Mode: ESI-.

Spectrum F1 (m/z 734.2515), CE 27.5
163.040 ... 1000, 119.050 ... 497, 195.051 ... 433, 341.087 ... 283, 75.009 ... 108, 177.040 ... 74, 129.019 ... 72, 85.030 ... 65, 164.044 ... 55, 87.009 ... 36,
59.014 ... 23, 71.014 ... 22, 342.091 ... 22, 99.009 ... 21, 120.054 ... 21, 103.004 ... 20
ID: Ion C31H35F3N9O9-; neutral C31H36F3N9O9, RDBE 17; structure open.
Fragment ions: m/z 75.009 C2H3O3-; m/z 85.030 C4H5O2-; m/z 119.050 C8H7O-; m/z 129.019 C5H5O4-; m/z 163.040 C9H7O3-

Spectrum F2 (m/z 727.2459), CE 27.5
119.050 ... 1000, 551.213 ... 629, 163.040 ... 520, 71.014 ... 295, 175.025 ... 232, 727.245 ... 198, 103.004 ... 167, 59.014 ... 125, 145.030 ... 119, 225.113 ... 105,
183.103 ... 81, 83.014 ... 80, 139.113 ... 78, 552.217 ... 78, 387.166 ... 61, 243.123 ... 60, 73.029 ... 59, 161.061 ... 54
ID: Composition C33H43O18-; not identified further. (p = 0.99).
Fragment ions: m/z 59.014 C2H3O2-; m/z 71.014 C3H3O2-; m/z 73.029 C3H5O2-; m/z 83.014 C4H3O2-; m/z 103.004 C3H3O4-; m/z 119.050 C8H7O-; m/z 139.113 C9H15O-; m/z 145.030 C9H5O2-; m/z 161.061 C10H9O2-; m/z 163.040 C9H7O3-; m/z 175.025 C6H7O6-; m/z 183.103 C10H15O3-; m/z 225.113 C12H17O4-; m/z 727.245 C33H43O18- (precursor)

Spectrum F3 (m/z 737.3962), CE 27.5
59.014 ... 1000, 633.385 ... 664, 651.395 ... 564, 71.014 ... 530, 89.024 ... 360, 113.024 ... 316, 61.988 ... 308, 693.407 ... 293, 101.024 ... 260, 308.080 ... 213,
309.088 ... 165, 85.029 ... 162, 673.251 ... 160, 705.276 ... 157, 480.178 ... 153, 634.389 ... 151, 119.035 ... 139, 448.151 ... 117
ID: Composition C35H61O16-; not identified further. (p = 0.91).
Fragment ions: m/z 59.014 C2H3O2-; m/z 71.014 C3H3O2-; m/z 85.029 C4H5O2-; m/z 89.024 C3H5O3-; m/z 101.024 C4H5O3-; m/z 113.024 C5H5O3-; m/z 119.035 C4H7O4-; m/z 693.407 C34H61O14- (loss of CO2)

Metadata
Organism listed for the study: Sedum alfredii
MS platform: Q Exactive
Title: Reference metabolome of Sedum alfredii, several tissues, redundant spectra removed
